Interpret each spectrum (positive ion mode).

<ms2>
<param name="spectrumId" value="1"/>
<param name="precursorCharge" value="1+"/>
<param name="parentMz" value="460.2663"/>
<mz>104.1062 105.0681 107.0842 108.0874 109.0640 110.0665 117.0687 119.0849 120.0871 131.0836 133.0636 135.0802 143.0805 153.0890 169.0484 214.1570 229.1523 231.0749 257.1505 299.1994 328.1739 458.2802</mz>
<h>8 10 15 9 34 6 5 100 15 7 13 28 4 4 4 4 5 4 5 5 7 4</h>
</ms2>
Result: The ion is C26H38NO6+. (p = 0.91). Eluted at 469 s. Energy setting: 34.
Fragment ions: 104.1062 C5H14NO+; 107.0842 C8H11+; 109.0640 C7H9O+; 117.0687 C9H9+; 119.0849 C9H11+; 133.0636 C9H9O+; 135.0802 C9H11O+; 169.0484 C8H9O4+; 214.1570 C15H20N+; 299.1994 C20H27O2+; 328.1739 C16H26NO6+

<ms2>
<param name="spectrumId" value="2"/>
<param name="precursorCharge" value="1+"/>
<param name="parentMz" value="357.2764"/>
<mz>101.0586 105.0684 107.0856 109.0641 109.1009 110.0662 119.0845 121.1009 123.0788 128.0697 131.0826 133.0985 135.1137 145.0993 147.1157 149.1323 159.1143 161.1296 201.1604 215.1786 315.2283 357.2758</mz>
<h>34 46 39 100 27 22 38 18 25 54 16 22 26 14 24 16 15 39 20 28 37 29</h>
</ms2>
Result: The ion is C24H37O2+. (p = 0.92). Eluted at 475 s. Energy setting: 26.
Fragment ions: 101.0586 C5H9O2+; 105.0684 C8H9+; 107.0856 C8H11+; 109.0641 C7H9O+; 109.1009 C8H13+; 119.0845 C9H11+; 121.1009 C9H13+; 123.0788 C8H11O+; 145.0993 C11H13+; 147.1157 C11H15+; 149.1323 C11H17+; 215.1786 C16H23+; 315.2283 C21H31O2+; 357.2758 C24H37O2+ (precursor)

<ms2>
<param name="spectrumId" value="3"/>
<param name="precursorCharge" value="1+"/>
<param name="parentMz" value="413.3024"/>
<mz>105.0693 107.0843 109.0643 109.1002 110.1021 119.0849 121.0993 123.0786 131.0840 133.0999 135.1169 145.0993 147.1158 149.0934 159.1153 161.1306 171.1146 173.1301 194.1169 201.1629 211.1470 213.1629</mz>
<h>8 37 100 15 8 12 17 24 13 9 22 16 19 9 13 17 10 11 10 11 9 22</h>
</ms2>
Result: Ion C27H41O3+, likely [M+H]+ of C27H40O3; structure open. (p = 0.85). Eluted at 478 s. Energy setting: 30.6.
Fragment ions: 105.0693 C8H9+; 107.0843 C8H11+; 109.0643 C7H9O+; 109.1002 C8H13+; 119.0849 C9H11+; 131.0840 C10H11+; 133.0999 C10H13+; 135.1169 C10H15+; 145.0993 C11H13+; 147.1158 C11H15+; 159.1153 C12H15+; 161.1306 C12H17+; 201.1629 C15H21+; 211.1470 C16H19+; 213.1629 C16H21+
Chance of each structure for C27H40O3 [M+H]+: Testosterone cypionate, CC12CCC(=O)C=C1CCC1C2CCC2(C)C(OC(=O)CCC3CCCC3)CCC12 0.30; CC(=CCCC(C)C1CCC2C3CCC4=CC(=O)CCC4(C)C3CCC12C)C(=O)O 0.05; CC1CCC(C(C)C2CCC3C4CCC5=CC(=O)CCC5(C)C4CCC23C)OC1=O 0.04; other 0.61

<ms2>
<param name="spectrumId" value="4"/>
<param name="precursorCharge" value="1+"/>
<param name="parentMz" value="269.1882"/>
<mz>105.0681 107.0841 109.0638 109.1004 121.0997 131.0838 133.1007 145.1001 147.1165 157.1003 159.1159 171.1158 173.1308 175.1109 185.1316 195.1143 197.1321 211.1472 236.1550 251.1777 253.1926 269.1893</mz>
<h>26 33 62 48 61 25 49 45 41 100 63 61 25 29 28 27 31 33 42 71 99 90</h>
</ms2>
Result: The ion is C19H25O+. (p = 1.00). Eluted at 489 s. Energy setting: 19.
Fragment ions: 107.0841 C8H11+; 109.0638 C7H9O+; 109.1004 C8H13+; 121.0997 C9H13+; 131.0838 C10H11+; 133.1007 C10H13+; 145.1001 C11H13+; 147.1165 C11H15+; 157.1003 C12H13+; 159.1159 C12H15+; 171.1158 C13H15+; 173.1308 C13H17+; 175.1109 C12H15O+; 185.1316 C14H17+; 197.1321 C15H17+; 211.1472 C16H19+; 236.1550 C18H20+•; 251.1777 C19H23+; 269.1893 C19H25O+ (precursor)

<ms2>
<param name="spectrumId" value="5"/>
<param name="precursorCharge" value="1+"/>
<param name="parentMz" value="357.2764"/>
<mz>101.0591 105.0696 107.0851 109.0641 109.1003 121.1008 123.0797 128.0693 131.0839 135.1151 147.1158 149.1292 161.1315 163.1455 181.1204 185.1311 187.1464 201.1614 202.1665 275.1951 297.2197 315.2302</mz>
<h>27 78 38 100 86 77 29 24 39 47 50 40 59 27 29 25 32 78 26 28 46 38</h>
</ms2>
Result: The ion is C24H37O2+. (p = 0.97). Eluted at 495 s. Energy setting: 26.
Fragment ions: 101.0591 C5H9O2+; 105.0696 C8H9+; 107.0851 C8H11+; 109.0641 C7H9O+; 109.1003 C8H13+; 121.1008 C9H13+; 123.0797 C8H11O+; 131.0839 C10H11+; 135.1151 C10H15+; 147.1158 C11H15+; 161.1315 C12H17+; 181.1204 C11H17O2+; 185.1311 C14H17+; 187.1464 C14H19+; 297.2197 C21H29O+; 315.2302 C21H31O2+

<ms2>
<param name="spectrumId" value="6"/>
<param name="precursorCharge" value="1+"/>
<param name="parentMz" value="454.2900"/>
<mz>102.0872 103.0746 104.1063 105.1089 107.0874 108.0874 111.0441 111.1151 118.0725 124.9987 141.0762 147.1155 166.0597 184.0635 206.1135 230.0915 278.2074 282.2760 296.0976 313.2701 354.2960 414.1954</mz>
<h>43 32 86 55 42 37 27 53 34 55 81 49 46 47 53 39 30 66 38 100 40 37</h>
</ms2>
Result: [M+H]+ of LPE 16:0, C21H44NO7P (rule-based lipid annotation). Branching and the place of the chain on the backbone are not determined. Eluted at 517 s. Energy setting: 34.
Fragment ions: 103.0746 C5H11O2+; 111.0441 C6H7O2+; 147.1155 C11H15+; 230.0915 C10H17NO3P+; 282.2760 C18H36NO+

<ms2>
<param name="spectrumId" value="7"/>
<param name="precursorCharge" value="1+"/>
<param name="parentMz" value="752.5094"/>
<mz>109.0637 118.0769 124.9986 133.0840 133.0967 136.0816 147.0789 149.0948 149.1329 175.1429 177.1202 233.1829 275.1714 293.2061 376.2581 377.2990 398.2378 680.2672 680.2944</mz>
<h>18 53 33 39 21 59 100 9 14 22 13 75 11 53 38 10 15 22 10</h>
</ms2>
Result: No confident match or formula. Eluted at 543 s. Energy setting: 58.

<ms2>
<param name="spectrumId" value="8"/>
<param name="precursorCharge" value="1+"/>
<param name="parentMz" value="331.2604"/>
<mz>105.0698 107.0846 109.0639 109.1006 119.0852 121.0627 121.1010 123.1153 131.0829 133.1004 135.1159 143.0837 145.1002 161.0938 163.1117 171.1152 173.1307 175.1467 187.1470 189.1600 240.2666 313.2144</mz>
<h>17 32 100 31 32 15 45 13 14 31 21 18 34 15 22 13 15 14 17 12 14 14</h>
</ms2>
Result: The ion is C22H35O2+. (p = 0.94). Eluted at 572 s. Energy setting: 24.
Fragment ions: 105.0698 C8H9+; 107.0846 C8H11+; 109.0639 C7H9O+; 109.1006 C8H13+; 119.0852 C9H11+; 121.1010 C9H13+; 123.1153 C9H15+; 133.1004 C10H13+; 135.1159 C10H15+; 143.0837 C11H11+; 145.1002 C11H13+; 163.1117 C11H15O+; 171.1152 C13H15+; 173.1307 C13H17+; 175.1467 C13H19+; 187.1470 C14H19+

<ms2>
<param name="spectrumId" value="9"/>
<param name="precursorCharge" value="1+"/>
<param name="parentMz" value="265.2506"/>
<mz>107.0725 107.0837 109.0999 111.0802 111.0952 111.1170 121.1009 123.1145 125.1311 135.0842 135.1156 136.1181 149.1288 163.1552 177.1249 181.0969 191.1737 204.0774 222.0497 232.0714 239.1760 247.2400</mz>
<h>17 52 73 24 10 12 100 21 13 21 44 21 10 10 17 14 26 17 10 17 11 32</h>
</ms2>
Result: The ion is C18H33O+. (p = 0.99). Eluted at 572 s. Energy setting: 19.
Fragment ions: 109.0999 C8H13+; 111.0802 C7H11O+; 111.1170 C8H15+; 121.1009 C9H13+; 125.1311 C9H17+; 135.1156 C10H15+; 247.2400 C18H31+

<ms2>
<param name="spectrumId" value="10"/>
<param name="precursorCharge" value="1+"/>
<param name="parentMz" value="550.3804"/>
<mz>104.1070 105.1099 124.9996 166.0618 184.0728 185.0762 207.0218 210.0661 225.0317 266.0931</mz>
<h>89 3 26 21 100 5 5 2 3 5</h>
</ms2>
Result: Lipid: LPC 20:1 (C28H56NO7P, [M+H]+). Eluted at 579 s. Energy setting: 42.
Fragment ions: 104.1070 C5H14NO+; 124.9996 C2H6O4P+; 166.0618 C5H13NO3P+; 184.0728 C5H15NO4P+; 266.0931 C13H17NO3P+

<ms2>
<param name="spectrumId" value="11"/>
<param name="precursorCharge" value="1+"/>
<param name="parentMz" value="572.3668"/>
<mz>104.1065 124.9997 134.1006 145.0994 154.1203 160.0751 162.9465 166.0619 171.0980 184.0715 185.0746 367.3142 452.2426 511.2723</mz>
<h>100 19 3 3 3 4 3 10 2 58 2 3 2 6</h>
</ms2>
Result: [M+H]+ of LPC 22:4, C30H54NO7P. (p = 0.92). Eluted at 582 s. Energy setting: 43.
Fragment ions: 104.1065 C5H14NO+; 124.9997 C2H6O4P+; 160.0751 C10H10NO+; 166.0619 C5H13NO3P+; 184.0715 C5H15NO4P+

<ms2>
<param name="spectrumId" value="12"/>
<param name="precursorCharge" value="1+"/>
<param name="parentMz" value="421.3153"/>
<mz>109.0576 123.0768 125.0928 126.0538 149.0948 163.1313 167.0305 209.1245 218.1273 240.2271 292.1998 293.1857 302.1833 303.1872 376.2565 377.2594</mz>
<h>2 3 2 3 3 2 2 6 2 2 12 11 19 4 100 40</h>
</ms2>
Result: Not annotated. Eluted at 586 s. Energy setting: 31.

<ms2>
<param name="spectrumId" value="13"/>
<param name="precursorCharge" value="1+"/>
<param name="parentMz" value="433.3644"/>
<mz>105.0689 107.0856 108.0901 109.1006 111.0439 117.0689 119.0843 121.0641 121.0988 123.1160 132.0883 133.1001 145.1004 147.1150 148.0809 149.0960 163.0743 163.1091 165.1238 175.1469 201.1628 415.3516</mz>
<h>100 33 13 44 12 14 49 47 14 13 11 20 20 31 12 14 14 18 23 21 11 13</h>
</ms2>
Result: Ion formula probably C28H49O3+. (p = 0.82). Eluted at 613 s. Energy setting: 32.
Fragment ions: 105.0689 C8H9+; 107.0856 C8H11+; 109.1006 C8H13+; 111.0439 C6H7O2+; 117.0689 C9H9+; 119.0843 C9H11+; 121.0641 C8H9O+; 123.1160 C9H15+; 133.1001 C10H13+; 145.1004 C11H13+; 147.1150 C11H15+; 149.0960 C10H13O+; 163.0743 C10H11O2+; 175.1469 C13H19+; 201.1628 C15H21+

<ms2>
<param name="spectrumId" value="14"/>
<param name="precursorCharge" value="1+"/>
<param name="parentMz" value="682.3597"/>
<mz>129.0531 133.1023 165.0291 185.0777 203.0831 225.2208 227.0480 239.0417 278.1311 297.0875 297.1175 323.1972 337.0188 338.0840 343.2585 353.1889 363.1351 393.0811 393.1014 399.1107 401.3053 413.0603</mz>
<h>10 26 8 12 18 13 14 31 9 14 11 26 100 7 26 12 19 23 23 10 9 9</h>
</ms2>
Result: Formula only (level 4): C34H45F2N9O4, [M+H]+. Eluted at 615 s. Energy setting: 52.
Fragment ions: 129.0531 C6H9O3+; 133.1023 C7H14FO+; 225.2208 C15H29O+; 393.0811 C17H10FN8O3+

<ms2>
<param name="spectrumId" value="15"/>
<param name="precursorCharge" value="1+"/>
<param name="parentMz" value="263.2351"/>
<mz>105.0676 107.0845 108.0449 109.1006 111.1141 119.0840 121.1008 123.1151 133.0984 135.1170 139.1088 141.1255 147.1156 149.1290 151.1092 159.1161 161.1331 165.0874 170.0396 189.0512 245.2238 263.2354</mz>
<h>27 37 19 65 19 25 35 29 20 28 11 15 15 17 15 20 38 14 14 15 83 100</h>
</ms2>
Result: The ion is C18H31O+. Another ion of the same compound would help confirm this. (p = 0.97). Eluted at 625 s. Energy setting: 19.
Fragment ions: 107.0845 C8H11+; 109.1006 C8H13+; 119.0840 C9H11+; 121.1008 C9H13+; 123.1151 C9H15+; 135.1170 C10H15+; 147.1156 C11H15+; 245.2238 C18H29+; 263.2354 C18H31O+ (precursor)

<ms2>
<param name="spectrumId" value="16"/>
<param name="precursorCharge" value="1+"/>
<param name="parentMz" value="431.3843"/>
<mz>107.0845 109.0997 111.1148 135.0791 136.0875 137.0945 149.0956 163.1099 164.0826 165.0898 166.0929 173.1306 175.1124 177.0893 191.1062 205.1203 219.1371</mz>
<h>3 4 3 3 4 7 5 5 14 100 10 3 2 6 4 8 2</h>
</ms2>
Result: alpha-Tocopherol, Cc1c(C)c2c(c(C)c1O)CCC(C)(CCCC(C)CCCC(C)CCCC(C)C)O2 or a close isomer (C29H50O2, [M+H]+). (p = 0.90). Eluted at 633 s. Energy setting: 32.
Fragment ions: 109.0997 C8H13+; 137.0945 C9H13O+; 149.0956 C10H13O+; 163.1099 C11H15O+; 164.0826 C10H12O2+•; 165.0898 C10H13O2+; 177.0893 C11H13O2+; 205.1203 C13H17O2+
Chance of each structure for C29H50O2 [M+H]+: alpha-Tocopherol, Cc1c(C)c2c(c(C)c1O)CCC(C)(CCCC(C)CCCC(C)CCCC(C)C)O2 0.13; other 0.87

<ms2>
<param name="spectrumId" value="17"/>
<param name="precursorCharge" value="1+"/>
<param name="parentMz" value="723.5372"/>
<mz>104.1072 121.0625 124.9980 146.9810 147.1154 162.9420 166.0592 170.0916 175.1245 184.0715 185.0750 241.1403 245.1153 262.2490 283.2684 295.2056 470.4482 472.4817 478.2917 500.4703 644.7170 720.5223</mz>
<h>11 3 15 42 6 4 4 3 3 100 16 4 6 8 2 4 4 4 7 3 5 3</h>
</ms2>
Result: The ion is C39H77N2NaO6P+. Likely class: Sphingolipids. Another ion of the same compound would help confirm this. (p = 0.98). Eluted at 638 s. Energy setting: 55.
Fragment ions: 104.1072 C5H14NO+; 146.9810 C2H5NaO4P+; 147.1154 C11H15+; 262.2490 C16H33NNa+

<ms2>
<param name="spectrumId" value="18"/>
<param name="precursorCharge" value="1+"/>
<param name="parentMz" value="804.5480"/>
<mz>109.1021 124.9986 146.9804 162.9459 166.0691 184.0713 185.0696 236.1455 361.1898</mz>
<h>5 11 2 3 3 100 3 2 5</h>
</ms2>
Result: [M+H]+ of PC 38:7, C46H78NO8P. (p = 0.95). Eluted at 659 s. Energy setting: 61.9.
Fragment ions: 124.9986 C2H6O4P+; 184.0713 C5H15NO4P+; 361.1898 C21H30O3P+

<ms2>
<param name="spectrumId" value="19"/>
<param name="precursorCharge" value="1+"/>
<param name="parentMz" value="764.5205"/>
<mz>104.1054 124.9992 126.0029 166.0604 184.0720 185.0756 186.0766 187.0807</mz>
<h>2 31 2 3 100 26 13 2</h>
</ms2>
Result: The ion is C43H75NO8P+. Likely class: Glycerophospholipids. (p = 0.99). Eluted at 660 s. Energy setting: 58.7.
Fragment ions: 124.9992 C2H6O4P+; 184.0720 C5H15NO4P+

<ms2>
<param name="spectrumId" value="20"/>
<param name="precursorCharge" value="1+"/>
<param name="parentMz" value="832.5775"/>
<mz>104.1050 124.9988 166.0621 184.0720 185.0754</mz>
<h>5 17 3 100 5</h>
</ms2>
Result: Level 3: PC 40:7 | C48H82NO8P | [M+H]+. Eluted at 661 s. Energy setting: 64.
Fragment ions: 124.9988 C2H6O4P+; 184.0720 C5H15NO4P+

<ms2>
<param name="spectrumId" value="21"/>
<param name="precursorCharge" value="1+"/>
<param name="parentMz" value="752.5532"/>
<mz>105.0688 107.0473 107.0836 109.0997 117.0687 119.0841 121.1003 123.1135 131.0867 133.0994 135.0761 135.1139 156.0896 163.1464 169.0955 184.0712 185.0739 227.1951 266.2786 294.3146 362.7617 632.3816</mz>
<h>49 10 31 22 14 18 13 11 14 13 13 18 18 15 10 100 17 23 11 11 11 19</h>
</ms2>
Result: Ion formula probably C43H79NO7P+. (p = 0.85). Eluted at 664 s. Energy setting: 58.
Fragment ions: 105.0688 C8H9+; 109.0997 C8H13+; 117.0687 C9H9+; 119.0841 C9H11+; 121.1003 C9H13+; 133.0994 C10H13+; 163.1464 C12H19+; 184.0712 C5H15NO4P+; 294.3146 C20H40N+

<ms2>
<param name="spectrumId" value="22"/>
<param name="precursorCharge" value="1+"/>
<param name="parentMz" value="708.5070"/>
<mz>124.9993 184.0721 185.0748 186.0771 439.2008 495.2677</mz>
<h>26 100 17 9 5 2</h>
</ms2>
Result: No annotation. Eluted at 665 s. Energy setting: 54.

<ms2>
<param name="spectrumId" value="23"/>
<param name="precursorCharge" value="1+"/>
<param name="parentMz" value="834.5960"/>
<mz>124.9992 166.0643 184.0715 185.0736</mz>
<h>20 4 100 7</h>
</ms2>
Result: Lipid: PC 40:6 (C48H84NO8P, [M+H]+). Eluted at 668 s. Energy setting: 64.3.
Fragment ions: 124.9992 C2H6O4P+; 184.0715 C5H15NO4P+

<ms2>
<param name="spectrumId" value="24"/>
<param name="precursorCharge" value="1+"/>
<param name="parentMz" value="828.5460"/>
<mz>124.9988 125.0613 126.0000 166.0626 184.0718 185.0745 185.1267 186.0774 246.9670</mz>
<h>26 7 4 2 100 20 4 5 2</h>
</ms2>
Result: The ion is C46H80NNaO8P+. Another ion of the same compound would help confirm this. (p = 0.98). Eluted at 676 s. Energy setting: 64.

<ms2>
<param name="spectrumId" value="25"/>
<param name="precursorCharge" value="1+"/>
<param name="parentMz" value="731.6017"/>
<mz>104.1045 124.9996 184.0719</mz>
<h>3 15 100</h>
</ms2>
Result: The ion is C41H84N2O6P+. Likely class: Sphingolipids. (p = 1.00). Eluted at 691 s. Energy setting: 56.
Fragment ions: 124.9996 C2H6O4P+; 184.0719 C5H15NO4P+

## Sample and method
Sample origin: Homo sapiens
Instrument: Agilent 6550 QTOF
Run details: material: follicular fluid; method: RPLC positive mode; fertility status: Control; sample source: Follicular fluid
Data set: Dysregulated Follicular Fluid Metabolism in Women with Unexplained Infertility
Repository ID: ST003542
